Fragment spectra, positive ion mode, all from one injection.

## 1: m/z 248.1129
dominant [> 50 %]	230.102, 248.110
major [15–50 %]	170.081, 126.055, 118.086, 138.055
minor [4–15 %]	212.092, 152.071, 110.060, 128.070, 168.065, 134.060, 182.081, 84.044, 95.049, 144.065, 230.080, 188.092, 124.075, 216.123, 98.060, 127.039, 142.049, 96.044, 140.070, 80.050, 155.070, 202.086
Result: No annotation. Retention time: 53 s.

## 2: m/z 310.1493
dominant [> 50 %]	278.123 [C11H20NO7+ (CH4O lost)], 116.071 [C5H10NO2+]
major [15–50 %]	260.113 [C11H18NO6+ (CH6O2 lost)], 292.139 [C12H22NO7+ (H2O lost)], 242.102 [C11H16NO5+ (CH8O3 lost)], 102.055 [C4H8NO2+]
minor [4–15 %]	274.129 [C12H20NO6+ (2 H2O lost)], 228.087 [C10H14NO5+ (C2H10O3 lost)], 164.071 [C9H10NO2+], 85.029 [C4H5O2+], 88.076 [C4H10NO+], 140.070 [C7H10NO2+], 127.039 [C6H7O3+], 111.044 [C6H7O2+], 165.054 [C9H9O3+], 192.066 [C10H10NO3+], 181.050 [C9H9O4+], 182.082 [C9H12NO3+], 210.077 [C10H12NO4+], 224.092 [C11H14NO4+ (CH10O4 lost)], 158.082 [C7H12NO3+], 112.076 [C6H10NO+], 84.045 [C4H6NO+], 293.113, 110.060 [C6H8NO+]
trace [≤ 4 %]	97.029, 138.055, 99.044
Result: Ion formula C12H24NO8+; adduct and structure open. Class: Organooxygen compounds. Confidence 1.00. Retention time: 56 s.

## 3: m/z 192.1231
dominant [> 50 %]	160.097 [C7H14NO3+ (CH4O lost)], 118.086 [C5H12NO2+ (C3H6O2 lost)]
major [15–50 %]	98.060 [C5H8NO+ (C3H10O3 lost)], 84.045 [C4H6NO+], 192.123 [C8H18NO4+ precursor], 142.086 [C7H12NO2+ (CH6O2 lost)], 104.071 [C4H10NO2+ (C4H8O2 lost)], 128.070 [C6H10NO2+ (C2H8O2 lost)], 86.060 [C4H8NO+]
minor [4–15 %]	85.028 [C4H5O2+], 100.076 [C5H10NO+ (C3H8O3 lost)], 114.091 [C6H12NO+ (C2H6O3 lost)], 83.049 [C5H7O+], 99.044 [C5H7O2+ (C3H11NO2 lost)], 97.028 [C5H5O2+ (C3H13NO2 lost)], 101.060 [C5H9O2+ (C3H9NO2 lost)], 102.055 [C4H8NO2+ (C4H10O2 lost)], 116.071 [C5H10NO2+ (C3H8O2 lost)], 112.076 [C6H10NO+ (C2H8O3 lost)], 88.040 [C3H6NO2+], 143.071 [C7H11O3+ (CH7NO lost)], 101.084, 129.055 [C6H9O3+ (C2H9NO lost)], 111.044 [C6H7O2+ (C2H11NO2 lost)], 97.065 [C6H9O+ (C2H9NO3 lost)], 110.060 [C6H8NO+ (C2H10O3 lost)]
Result: Ion formula C8H18NO4+; adduct and structure open. Class: Organooxygen compounds. Confidence 1.00. Retention time: 56 s.

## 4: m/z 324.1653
dominant [> 50 %]	292.139 [C12H22NO7+ (CH4O lost)], 130.086 [C6H12NO2+]
major [15–50 %]	274.128 [C12H20NO6+ (CH6O2 lost)], 116.071 [C5H10NO2+], 306.155 [C13H24NO7+ (H2O lost)]
minor [4–15 %]	87.044 [C4H7O2+], 98.060 [C5H8NO+], 146.081 [C6H12NO3+], 190.107 [C8H16NO4+], 94.065 [C6H8N+], 112.076 [C6H10NO+], 160.097 [C7H14NO3+], 224.092 [C11H14NO4+], 139.039 [C7H7O3+], 256.118 [C12H18NO5+ (CH8O3 lost)], 242.102 [C11H16NO5+ (C2H10O3 lost)], 260.113 [C11H18NO6+ (C2H8O2 lost)], 88.076 [C4H10NO+], 144.102 [C7H14NO2+], 101.060 [C5H9O2+], 164.071 [C9H10NO2+], 127.039 [C6H7O3+], 99.044 [C5H7O2+]
trace [≤ 4 %]	140.070, 113.060, 148.097, 95.049, 123.044
Result: Ion formula C13H26NO8+; adduct and structure open. Class: Organooxygen compounds. Confidence 1.00. Retention time: 57 s.

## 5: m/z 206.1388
dominant [> 50 %]	174.112 [C8H16NO3+ (CH4O lost)], 98.060 [C5H8NO+]
major [15–50 %]	112.076 [C6H10NO+ (C3H10O3 lost)], 156.066, 142.086 [C7H12NO2+ (C2H8O2 lost)], 206.138 [C9H20NO4+ precursor], 114.055, 118.086 [C5H12NO2+ (C4H8O2 lost)], 116.071 [C5H10NO2+ (C4H10O2 lost)], 88.076 [C4H10NO+], 126.055 [C6H8NO2+ (C3H12O2 lost)], 84.081 [C5H10N+], 174.077
minor [4–15 %]	99.044 [C5H7O2+], 100.076 [C5H10NO+], 156.102 [C8H14NO2+ (CH6O2 lost)], 114.091 [C6H12NO+ (C3H8O3 lost)], 84.044 [C4H6NO+], 97.028 [C5H5O2+], 86.060 [C4H8NO+], 102.055 [C4H8NO2+], 101.060 [C5H9O2+], 132.102 [C6H14NO2+ (C3H6O2 lost)], 85.029 [C4H5O2+], 128.071 [C6H10NO2+ (C3H10O2 lost)], 111.044 [C6H7O2+ (C3H13NO2 lost)], 130.086 [C6H12NO2+ (C3H8O2 lost)]
trace [≤ 4 %]	128.107
Result: Ion formula C9H20NO4+; adduct and structure open. Confidence 0.94. Retention time: 59 s.

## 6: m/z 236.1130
dominant [> 50 %]	159.065 [C7H11O4+ (C2H7NO2 lost)]
major [15–50 %]	126.055 [C6H8NO2+]
minor [4–15 %]	168.065 [C8H10NO3+ (CH8O3 lost)], 138.055 [C7H8NO2+ (C2H10O4 lost)], 204.087 [C8H14NO5+ (CH4O lost)], 111.044 [C6H7O2+], 99.044 [C5H7O2+], 144.065 [C6H10NO3+ (C3H8O3 lost)], 84.044 [C4H6NO+], 98.059 [C5H8NO+], 141.054 [C7H9O3+ (C2H9NO3 lost)], 186.075 [C8H12NO4+ (CH6O2 lost)]
Result: Ion C9H18NO6+, likely [M+H]+ of C9H17NO6; structure open. Confidence 0.89. Retention time: 60 s.

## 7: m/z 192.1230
dominant [> 50 %]	99.044 [C5H7O2+ (C3H11NO2 lost)]
major [15–50 %]	192.123 [C8H18NO4+ precursor], 118.086 [C5H12NO2+ (C3H6O2 lost)], 160.097 [C7H14NO3+ (CH4O lost)], 143.070 [C7H11O3+ (CH7NO lost)], 97.065 [C6H9O+ (C2H9NO3 lost)]
minor [4–15 %]	113.060 [C6H9O2+ (C2H9NO2 lost)], 98.060 [C5H8NO+ (C3H10O3 lost)], 142.086 [C7H12NO2+ (CH6O2 lost)], 85.065 [C5H9O+], 84.044 [C4H6NO+], 86.060 [C4H8NO+], 104.070 [C4H10NO2+ (C4H8O2 lost)], 112.076 [C6H10NO+ (C2H8O3 lost)]
trace [≤ 4 %]	85.029
Result: Ion formula C8H18NO4+; adduct and structure open. Confidence 1.00. Retention time: 62 s.

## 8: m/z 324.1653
dominant [> 50 %]	292.139 [C12H22NO7+ (CH4O lost)], 130.086 [C6H12NO2+]
major [15–50 %]	274.128 [C12H20NO6+ (CH6O2 lost)], 146.081 [C6H12NO3+], 116.071 [C5H10NO2+], 306.153
minor [4–15 %]	98.060 [C5H8NO+], 84.044 [C4H6NO+], 256.119 [C12H18NO5+ (CH8O3 lost)], 85.028 [C4H5O2+], 224.092 [C11H14NO4+], 260.112, 88.076 [C4H10NO+], 87.044 [C4H7O2+], 181.049, 112.076 [C6H10NO+], 307.094, 126.055 [C6H8NO2+], 306.101, 94.065 [C6H8N+], 307.128, 144.064, 196.096 [C10H14NO3+], 167.034 [C8H7O4+], 140.071 [C7H10NO2+], 123.044 [C7H7O2+], 288.141
trace [≤ 4 %]	190.107
Result: Ion formula C13H26NO8+; adduct and structure open. Class: Organooxygen compounds. Confidence 1.00. Retention time: 62 s.

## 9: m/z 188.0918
dominant [> 50 %]	84.045 [C4H6NO+], 128.071 [C6H10NO2+ (C2H4O2 lost)], 111.044 [C6H7O2+ (C2H7NO2 lost)], 126.055 [C6H8NO2+ (C2H6O2 lost)], 85.029 [C4H5O2+], 83.049 [C5H7O+]
major [15–50 %]	170.081 [C8H12NO3+ (H2O lost)], 110.060 [C6H8NO+ (C2H6O3 lost)], 129.055 [C6H9O3+ (C2H5NO lost)], 146.081 [C6H12NO3+ (C2H2O lost)], 188.093 [C8H14NO4+ precursor]
minor [4–15 %]	86.060 [C4H8NO+], 82.065 [C5H8N+], 152.070 [C8H10NO2+ (2 H2O lost)], 98.060 [C5H8NO+ (C3H6O3 lost)], 100.076 [C5H10NO+ (C3H4O3 lost)]
trace [≤ 4 %]	114.055
Result: Ion formula C8H14NO4+; adduct and structure open. Class: Organooxygen compounds. Possibly formed in the source. Confidence 1.00. Retention time: 63 s.

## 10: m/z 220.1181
dominant [> 50 %]	128.071 [C6H10NO2+ (C3H8O3 lost)], 111.044 [C6H7O2+], 170.081 [C8H12NO3+ (CH6O2 lost)], 126.055 [C6H8NO2+ (C3H10O3 lost)], 188.092 [C8H14NO4+ (CH4O lost)], 85.028 [C4H5O2+], 84.045 [C4H6NO+]
major [15–50 %]	83.049 [C5H7O+], 110.060 [C6H8NO+], 129.055 [C6H9O3+ (C3H9NO2 lost)], 146.081 [C6H12NO3+ (C3H6O2 lost)], 188.128, 152.071 [C8H10NO2+ (CH8O3 lost)]
minor [4–15 %]	86.060 [C4H8NO+], 142.086 [C7H12NO2+ (C2H6O3 lost)], 112.076 [C6H10NO+], 100.076 [C5H10NO+], 82.065 [C5H8N+], 202.106, 98.060 [C5H8NO+], 156.102 [C8H14NO2+ (CH2O2 + H2O lost)], 99.044 [C5H7O2+], 84.081 [C5H10N+], 114.055 [C5H8NO2+], 113.060 [C6H9O2+], 118.086 [C5H12NO2+]
Result: Ion C9H18NO5+, likely [M+H]+ of C9H17NO5; structure open. Confidence 0.99. Retention time: 63 s.

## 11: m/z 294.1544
dominant [> 50 %]	262.129 [C11H20NO6+ (CH4O lost)]
major [15–50 %]	244.118 [C11H18NO5+ (CH6O2 lost)], 111.044 [C6H7O2+]
minor [4–15 %]	212.092 [C10H14NO4+ (C2H10O3 lost)], 138.055 [C7H8NO2+], 226.107 [C11H16NO4+ (CH8O3 lost)], 126.055 [C6H8NO2+], 83.049 [C5H7O+], 160.097 [C7H14NO3+], 184.097 [C9H14NO3+], 152.071 [C8H10NO2+], 194.081 [C10H12NO3+], 128.071 [C6H10NO2+], 134.081 [C5H12NO3+], 141.054 [C7H9O3+], 277.118, 140.070 [C7H10NO2+], 168.066, 85.028 [C4H5O2+], 129.055 [C6H9O3+], 124.076 [C7H10NO+], 276.121, 167.070 [C9H11O3+], 98.060 [C5H8NO+], 200.092 [C9H14NO4+ (C3H10O3 lost)], 276.145 [C12H22NO6+ (H2O lost)], 134.060 [C8H8NO+]
trace [≤ 4 %]	144.065
Result: Ion formula C12H24NO7+; adduct and structure open. Class: Organooxygen compounds. Confidence 1.00. Retention time: 64 s.

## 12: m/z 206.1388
dominant [> 50 %]	206.139 [C9H20NO4+ precursor], 118.086 [C5H12NO2+ (C4H8O2 lost)], 99.044 [C5H7O2+], 174.112 [C8H16NO3+ (CH4O lost)]
major [15–50 %]	156.066, 114.055, 112.076 [C6H10NO+ (C3H10O3 lost)], 98.060 [C5H8NO+], 97.065 [C6H9O+], 132.102 [C6H14NO2+ (C3H6O2 lost)], 113.060 [C6H9O2+ (C3H11NO2 lost)]
minor [4–15 %]	156.102 [C8H14NO2+ (CH6O2 lost)], 88.076 [C4H10NO+], 142.086 [C7H12NO2+ (C2H8O2 lost)], 174.077, 97.028 [C5H5O2+], 100.076 [C5H10NO+], 86.060 [C4H8NO+], 126.055 [C6H8NO2+ (C3H12O2 lost)], 114.091 [C6H12NO+ (C3H8O3 lost)], 115.099, 116.071 [C5H10NO2+ (C4H10O2 lost)], 84.081 [C5H10N+], 84.044 [C4H6NO+]
trace [≤ 4 %]	83.049 [C5H7O+], 85.029 [C4H5O2+], 130.086 [C6H12NO2+ (C3H8O2 lost)], 143.070 [C7H11O3+ (C2H9NO lost)]
Result: Ion formula C9H20NO4+; adduct and structure open. Confidence 0.94. Retention time: 64 s.

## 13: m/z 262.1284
dominant [> 50 %]	262.125 [C11H20NO6+ precursor], 244.117 [C11H18NO5+ (H2O lost)], 184.097 [C9H14NO3+ (C2H6O3 lost)]
major [15–50 %]	226.106 [C11H16NO4+ (2 H2O lost)], 152.071 [C8H10NO2+], 124.076 [C7H10NO+], 212.092 [C10H14NO4+ (CH6O2 lost)], 166.086 [C9H12NO2+ (C2H8O4 lost)], 134.060 [C8H8NO+], 216.102, 148.076 [C9H10NO+], 182.081 [C9H12NO3+ (C2H8O3 lost)], 111.044 [C6H7O2+]
minor [4–15 %]	230.102 [C10H16NO5+ (CH4O lost)], 200.092 [C9H14NO4+ (C2H6O2 lost)], 98.060 [C5H8NO+], 126.055 [C6H8NO2+], 194.081 [C10H12NO3+ (CH8O3 lost)], 142.086 [C7H12NO2+], 83.050 [C5H7O+], 141.055 [C7H9O3+], 84.044 [C4H6NO+], 138.091 [C8H12NO+], 129.055 [C6H9O3+], 140.070 [C7H10NO2+], 82.065 [C5H8N+], 86.060 [C4H8NO+], 107.049 [C7H7O+]
Result: Ion formula probably C11H20NO6+. Confidence 0.82. Retention time: 64 s.

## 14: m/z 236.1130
dominant [> 50 %]	159.065 [C7H11O4+ (C2H7NO2 lost)]
minor [4–15 %]	204.087 [C8H14NO5+ (CH4O lost)], 111.044 [C6H7O2+], 126.055 [C6H8NO2+], 204.123, 186.076 [C8H12NO4+ (CH6O2 lost)], 168.065 [C8H10NO3+ (CH8O3 lost)], 128.071 [C6H10NO2+], 84.045 [C4H6NO+]
Result: Ion C9H18NO6+, likely [M+H]+ of C9H17NO6; structure open. Confidence 0.77. Retention time: 65 s.

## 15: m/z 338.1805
dominant [> 50 %]	160.097 [C7H14NO3+], 306.155 [C13H24NO7+ (CH4O lost)]
major [15–50 %]	98.060 [C5H8NO+], 144.102 [C7H14NO2+], 130.086 [C6H12NO2+], 174.113 [C8H16NO3+], 88.076 [C4H10NO+], 320.169 [C14H26NO7+ (H2O lost)], 321.108, 288.143 [C13H22NO6+ (CH6O2 lost)], 320.123, 87.044 [C4H7O2+]
minor [4–15 %]	86.060 [C4H8NO+], 118.086 [C5H12NO2+], 146.081 [C6H12NO3+], 126.055 [C6H8NO2+], 121.028 [C7H5O2+], 112.076 [C6H10NO+], 181.049 [C9H9O4+], 84.045 [C4H6NO+], 128.070 [C6H10NO2+], 141.055 [C7H9O3+], 114.091 [C6H12NO+], 288.110, 142.086 [C7H12NO2+], 320.080, 116.070 [C5H10NO2+], 138.055 [C7H8NO2+]
Result: Ion formula C14H28NO8+; adduct and structure open. Confidence 1.00. Retention time: 65 s.

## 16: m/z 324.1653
dominant [> 50 %]	292.139 [C12H22NO7+ (CH4O lost)], 130.086 [C6H12NO2+]
major [15–50 %]	274.128 [C12H20NO6+ (CH6O2 lost)]
minor [4–15 %]	116.071 [C5H10NO2+], 87.044 [C4H7O2+], 98.060 [C5H8NO+], 146.081 [C6H12NO3+], 84.045 [C4H6NO+], 88.076 [C4H10NO+], 111.044 [C6H7O2+], 94.065 [C6H8N+], 307.093, 260.112 [C11H18NO6+ (C2H8O2 lost)], 85.028 [C4H5O2+], 256.117 [C12H18NO5+ (CH8O3 lost)], 306.103
trace [≤ 4 %]	190.108, 307.127, 136.076, 306.150, 127.039, 129.054, 169.049, 292.105, 139.039, 224.091, 112.076, 164.070
Result: Ion C13H26NO8+, likely [M+H]+ of C13H25NO8; structure open. Confidence 0.97. Retention time: 67 s.

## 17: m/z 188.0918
dominant [> 50 %]	84.044 [C4H6NO+], 126.055 [C6H8NO2+ (C2H6O2 lost)], 128.071 [C6H10NO2+ (C2H4O2 lost)], 111.044 [C6H7O2+ (C2H7NO2 lost)]
major [15–50 %]	83.049 [C5H7O+], 170.081 [C8H12NO3+ (H2O lost)], 85.029 [C4H5O2+], 188.092 [C8H14NO4+ precursor], 146.081 [C6H12NO3+ (C2H2O lost)], 110.060 [C6H8NO+ (C2H6O3 lost)]
minor [4–15 %]	86.060 [C4H8NO+], 152.071 [C8H10NO2+ (2 H2O lost)], 129.055 [C6H9O3+ (C2H5NO lost)], 82.065 [C5H8N+], 98.060 [C5H8NO+ (C3H6O3 lost)], 114.055 [C5H8NO2+ (C3H6O2 lost)]
trace [≤ 4 %]	100.076, 107.049, 99.044
Result: Ion formula C8H14NO4+; adduct and structure open. Confidence 1.00. Retention time: 68 s.

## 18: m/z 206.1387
dominant [> 50 %]	206.138 [C9H20NO4+ precursor], 99.044 [C5H7O2+], 174.113 [C8H16NO3+ (CH4O lost)]
major [15–50 %]	118.086 [C5H12NO2+ (C4H8O2 lost)], 112.076 [C6H10NO+ (C3H10O3 lost)], 97.065 [C6H9O+], 132.102 [C6H14NO2+ (C3H6O2 lost)]
minor [4–15 %]	156.066, 88.076 [C4H10NO+], 98.060 [C5H8NO+], 114.055, 113.060 [C6H9O2+ (C3H11NO2 lost)], 156.102 [C8H14NO2+ (CH6O2 lost)], 142.086 [C7H12NO2+ (C2H8O2 lost)], 86.060 [C4H8NO+], 100.076 [C5H10NO+], 115.099, 114.092 [C6H12NO+ (C3H8O3 lost)], 116.053
trace [≤ 4 %]	102.055 [C4H8NO2+], 81.034 [C5H5O+], 174.077, 130.086 [C6H12NO2+ (C3H8O2 lost)], 85.028 [C4H5O2+], 97.028 [C5H5O2+], 126.091, 111.044, 115.075
Result: Ion formula C9H20NO4+; adduct and structure open. Confidence 0.94. Retention time: 69 s.

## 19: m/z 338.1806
dominant [> 50 %]	160.097 [C7H14NO3+], 306.154 [C13H24NO7+ (CH4O lost)]
major [15–50 %]	130.086 [C6H12NO2+], 144.102 [C7H14NO2+], 118.086 [C5H12NO2+], 321.108, 288.143 [C13H22NO6+ (CH6O2 lost)], 98.060 [C5H8NO+], 320.118, 88.076 [C4H10NO+], 174.112 [C8H16NO3+]
minor [4–15 %]	320.174, 146.081 [C6H12NO3+], 288.108, 142.086 [C7H12NO2+], 84.045 [C4H6NO+], 87.044 [C4H7O2+], 110.060 [C6H8NO+], 95.049 [C6H7O+], 116.071 [C5H10NO2+], 86.060 [C4H8NO+], 102.055 [C4H8NO2+], 112.076 [C6H10NO+], 302.107, 275.101, 138.055 [C7H8NO2+], 126.055 [C6H8NO2+], 293.113
Result: Ion formula C14H28NO8+; adduct and structure open. Class: Organooxygen compounds. Confidence 1.00. Retention time: 70 s.

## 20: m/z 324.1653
dominant [> 50 %]	292.139 [C12H22NO7+ (CH4O lost)], 130.086 [C6H12NO2+]
major [15–50 %]	87.044 [C4H7O2+], 98.060 [C5H8NO+]
minor [4–15 %]	274.130, 260.114 [C11H18NO6+ (C2H8O2 lost)], 116.071 [C5H10NO2+], 146.081 [C6H12NO3+], 94.065 [C6H8N+], 307.129, 95.049 [C6H7O+], 84.045 [C4H6NO+], 242.102 [C11H16NO5+ (C2H10O3 lost)], 158.081 [C7H12NO3+], 278.140, 307.092, 88.076 [C4H10NO+], 112.076 [C6H10NO+], 131.071 [C6H11O3+], 181.050, 256.118 [C12H18NO5+ (CH8O3 lost)]
trace [≤ 4 %]	306.103, 224.092, 127.039, 139.039, 111.044, 122.060, 140.071
Result: Ion C13H26NO8+, likely [M+H]+ of C13H25NO8; structure open. Class: Organooxygen compounds. Confidence 0.97. Retention time: 72 s.

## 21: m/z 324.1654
dominant [> 50 %]	292.139 [C12H22NO7+ (CH4O lost)], 130.086 [C6H12NO2+]
major [15–50 %]	87.044 [C4H7O2+]
minor [4–15 %]	98.060 [C5H8NO+], 274.129 [C12H20NO6+ (CH6O2 lost)], 256.118 [C12H18NO5+ (CH8O3 lost)], 260.113 [C11H18NO6+ (C2H8O2 lost)], 116.071 [C5H10NO2+], 146.081 [C6H12NO3+], 88.076 [C4H10NO+], 95.049 [C6H7O+], 307.126, 307.091, 306.140, 306.103, 84.044 [C4H6NO+], 94.065 [C6H8N+], 224.093, 136.076 [C8H10NO+], 111.044 [C6H7O2+]
trace [≤ 4 %]	279.135, 190.107, 164.071, 112.076, 278.139, 167.034, 242.103, 140.071
Result: Ion C13H26NO8+, likely [M+H]+ of C13H25NO8; structure open. Class: Organooxygen compounds. Confidence 0.97. Retention time: 78 s.

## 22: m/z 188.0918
dominant [> 50 %]	128.071 [C6H10NO2+ (C2H4O2 lost)]
major [15–50 %]	111.044 [C6H7O2+ (C2H7NO2 lost)], 170.081 [C8H12NO3+ (H2O lost)], 126.055 [C6H8NO2+ (C2H6O2 lost)], 84.044 [C4H6NO+]
minor [4–15 %]	146.081 [C6H12NO3+ (C2H2O lost)], 110.060 [C6H8NO+ (C2H6O3 lost)], 83.049 [C5H7O+], 114.055 [C5H8NO2+ (C3H6O2 lost)], 188.092 [C8H14NO4+ precursor], 82.065 [C5H8N+], 86.060 [C4H8NO+], 98.060 [C5H8NO+ (C3H6O3 lost)], 152.071 [C8H10NO2+ (2 H2O lost)], 156.065 [C7H10NO3+ (CH4O lost)]
trace [≤ 4 %]	96.044, 100.076
Result: Ion formula C8H14NO4+; adduct and structure open. Class: Organooxygen compounds. Possibly formed in the source. Confidence 1.00. Retention time: 81 s.

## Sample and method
Source given for the study: environmental samples
Mass spectrometer: Q Exactive
Method: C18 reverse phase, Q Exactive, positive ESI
Extract: solid phase extraction (PPL), methanol
Material: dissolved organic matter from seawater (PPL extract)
Study: Lab ETNP 2017 and 2018
